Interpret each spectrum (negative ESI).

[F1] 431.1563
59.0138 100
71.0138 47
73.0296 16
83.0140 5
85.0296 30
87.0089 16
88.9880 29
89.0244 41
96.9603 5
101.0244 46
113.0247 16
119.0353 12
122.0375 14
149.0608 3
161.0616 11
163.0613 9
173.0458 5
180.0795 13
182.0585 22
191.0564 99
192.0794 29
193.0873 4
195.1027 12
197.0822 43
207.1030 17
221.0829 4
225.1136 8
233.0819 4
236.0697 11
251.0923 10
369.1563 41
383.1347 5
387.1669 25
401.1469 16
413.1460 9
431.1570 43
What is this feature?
C19H27O11-; most likely C19H28O11 as [M-H]-. No structure assigned. Confidence 0.91. Energy setting: 27.5.
Peak formulas, by exact mass: 59.0138: C2H3O2-; 71.0138: C3H3O2-; 73.0296: C3H5O2-; 83.0140: C4H3O2-; 85.0296: C4H5O2-; 87.0089: C3H3O3-; 88.9880: C2HO4-; 89.0244: C3H5O3-; 101.0244: C4H5O3-; 113.0247: C5H5O3-; 119.0353: C4H7O4-; 122.0375: C7H6O2-•; 161.0616: C10H9O2-; 163.0613: C6H11O5-; 173.0458: C7H9O5-; 180.0795: C10H12O3-•; 182.0585: C9H10O4-•; 191.0564: C7H11O6-; 192.0794: C11H12O3-•; 193.0873: C11H13O3-; 195.1027: C11H15O3-; 197.0822: C10H13O4-; 207.1030: C12H15O3-; 225.1136: C12H17O4-; 236.0697: C12H12O5-•; 251.0923: C13H15O5-; 369.1563: C18H25O8- (loss of CH2O3); 383.1347: C18H23O9- (loss of CH4O2); 387.1669: C18H27O9- (loss of CO2); 401.1469: C18H25O10- (loss of CH2O); 413.1460: C19H25O10- (loss of H2O); 431.1570: precursor

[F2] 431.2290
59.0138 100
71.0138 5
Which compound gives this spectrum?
Ion formula C21H35O9-; adduct and structure open. Confidence 1.00. Energy setting: 27.5.
Peak formulas, by exact mass: 59.0138: C2H3O2-; 71.0138: C3H3O2-

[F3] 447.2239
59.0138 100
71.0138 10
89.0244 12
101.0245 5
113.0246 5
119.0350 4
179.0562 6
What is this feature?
Ion formula C21H35O10-; adduct and structure open. Class: Prenol lipids. Confidence 1.00. Energy setting: 27.5.
Peak formulas, by exact mass: 59.0138: C2H3O2-; 71.0138: C3H3O2-; 89.0244: C3H5O3-; 101.0245: C4H5O3-; 113.0246: C5H5O3-; 119.0350: C4H7O4-; 179.0562: C6H11O6-

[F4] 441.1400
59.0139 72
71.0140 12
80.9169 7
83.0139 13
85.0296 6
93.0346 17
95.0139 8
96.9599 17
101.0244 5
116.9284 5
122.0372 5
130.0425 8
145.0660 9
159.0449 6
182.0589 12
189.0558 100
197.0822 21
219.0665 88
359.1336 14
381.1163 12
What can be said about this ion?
Ion formula C20H25O11-; adduct and structure open. Confidence 0.98. Energy setting: 27.5.
Peak formulas, by exact mass: 59.0139: C2H3O2-; 71.0140: C3H3O2-; 83.0139: C4H3O2-; 85.0296: C4H5O2-; 93.0346: C6H5O-; 95.0139: C5H3O2-; 101.0244: C4H5O3-; 145.0660: C10H9O-; 159.0449: C10H7O2-; 182.0589: C9H10O4-•; 189.0558: C11H9O3-; 197.0822: C10H13O4-; 219.0665: C12H11O4-; 359.1336: C16H23O9- (loss of C4H2O2)

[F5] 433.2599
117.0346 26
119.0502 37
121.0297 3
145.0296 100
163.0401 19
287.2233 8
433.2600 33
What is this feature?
C25H37O6-; most likely C25H38O6 as [M-H]-. No structure assigned. Confidence 0.99. Energy setting: 27.5.
Chance of each structure for C25H38O6 [M-H]-: O=C(O)CCCCCCCC(O)CCCCCCCOC(=O)C=Cc1ccc(O)cc1 (in silico): 0.04; O=C(O)CCCCCCCCC(O)CCCCCCOC(=O)C=Cc1ccc(O)cc1 (in silico): 0.04; O=C(O)CCCCCCCCC(CCCCCCO)OC(=O)C=Cc1ccc(O)cc1 (in silico): 0.03; none of these: 0.89
Peak formulas, by exact mass: 117.0346: C8H5O-; 119.0502: C8H7O-; 145.0296: C9H5O2-; 163.0401: C9H7O3-; 287.2233: C16H31O4-; 433.2600: precursor

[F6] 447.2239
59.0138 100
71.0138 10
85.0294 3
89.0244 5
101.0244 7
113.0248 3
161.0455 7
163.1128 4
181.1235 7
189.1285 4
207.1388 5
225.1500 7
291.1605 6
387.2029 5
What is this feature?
Ion formula C21H35O10-; adduct and structure open. Confidence 1.00. Energy setting: 27.5.
Peak formulas, by exact mass: 59.0138: C2H3O2-; 71.0138: C3H3O2-; 89.0244: C3H5O3-; 101.0244: C4H5O3-; 161.0455: C6H9O5-; 163.1128: C11H15O-; 181.1235: C11H17O2-; 189.1285: C13H17O-; 207.1388: C13H19O2-; 225.1500: C13H21O3-; 387.2029: C19H31O8- (loss of C2H4O2)

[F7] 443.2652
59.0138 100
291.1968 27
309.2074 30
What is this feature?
Ion formula C23H39O8-; adduct and structure open. Confidence 0.95. Energy setting: 27.5.
Peak formulas, by exact mass: 59.0138: C2H3O2-; 291.1968: C18H27O3-; 309.2074: C18H29O4-

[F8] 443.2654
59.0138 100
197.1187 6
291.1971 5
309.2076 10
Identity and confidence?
Ion formula C23H39O8-; adduct and structure open. Confidence 0.95. Energy setting: 27.5.
Peak formulas, by exact mass: 59.0138: C2H3O2-; 197.1187: C11H17O3-; 291.1971: C18H27O3-; 309.2076: C18H29O4-

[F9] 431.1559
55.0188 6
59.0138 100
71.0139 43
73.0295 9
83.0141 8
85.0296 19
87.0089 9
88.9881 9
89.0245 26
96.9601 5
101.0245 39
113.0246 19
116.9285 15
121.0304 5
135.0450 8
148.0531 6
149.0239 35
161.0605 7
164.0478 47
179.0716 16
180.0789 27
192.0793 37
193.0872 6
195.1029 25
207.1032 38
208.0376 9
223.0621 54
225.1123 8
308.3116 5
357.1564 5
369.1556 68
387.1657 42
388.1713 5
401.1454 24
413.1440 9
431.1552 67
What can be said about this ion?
C19H27O11-; most likely C19H28O11 as [M-H]-. No structure assigned. Confidence 0.99. Energy setting: 27.5.
Peak formulas, by exact mass: 55.0188: C3H3O-; 59.0138: C2H3O2-; 71.0139: C3H3O2-; 73.0295: C3H5O2-; 83.0141: C4H3O2-; 85.0296: C4H5O2-; 87.0089: C3H3O3-; 88.9881: C2HO4-; 89.0245: C3H5O3-; 101.0245: C4H5O3-; 113.0246: C5H5O3-; 121.0304: C7H5O2-; 135.0450: C8H7O2-; 149.0239: C8H5O3-; 161.0605: C10H9O2-; 164.0478: C9H8O3-•; 179.0716: C10H11O3-; 180.0789: C10H12O3-•; 192.0793: C11H12O3-•; 193.0872: C11H13O3-; 195.1029: C11H15O3-; 207.1032: C12H15O3-; 223.0621: C11H11O5-; 357.1564: C17H25O8- (loss of C2H2O3); 369.1556: C18H25O8- (loss of CH2O3); 387.1657: C18H27O9- (loss of CO2); 401.1454: C18H25O10- (loss of CH2O); 413.1440: C19H25O10- (loss of H2O); 431.1552: precursor

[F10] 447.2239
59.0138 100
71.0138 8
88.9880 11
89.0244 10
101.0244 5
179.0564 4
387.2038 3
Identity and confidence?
Ion formula C21H35O10-; adduct and structure open. Class: Prenol lipids. Confidence 1.00. Energy setting: 27.5.
Peak formulas, by exact mass: 59.0138: C2H3O2-; 71.0138: C3H3O2-; 88.9880: C2HO4-; 89.0244: C3H5O3-; 101.0244: C4H5O3-; 179.0564: C6H11O6-

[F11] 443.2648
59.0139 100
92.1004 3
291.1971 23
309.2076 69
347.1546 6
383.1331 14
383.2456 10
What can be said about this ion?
Ion formula C23H39O8-; adduct and structure open. Confidence 0.95. Energy setting: 27.5.
Peak formulas, by exact mass: 59.0139: C2H3O2-; 291.1971: C18H27O3-; 309.2076: C18H29O4-; 383.2456: C21H35O6- (loss of C2H4O2)

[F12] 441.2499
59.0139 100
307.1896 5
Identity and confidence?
Ion formula C23H37O8-; adduct and structure open. Confidence 0.96. Energy setting: 27.5.
Peak formulas, by exact mass: 59.0139: C2H3O2-

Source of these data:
Source given for the study: Cycas revoluta
Mass spectrometer: Q Exactive
Project: Reference metabolome of Cycas revoluta, several tissues, redundant spectra removed
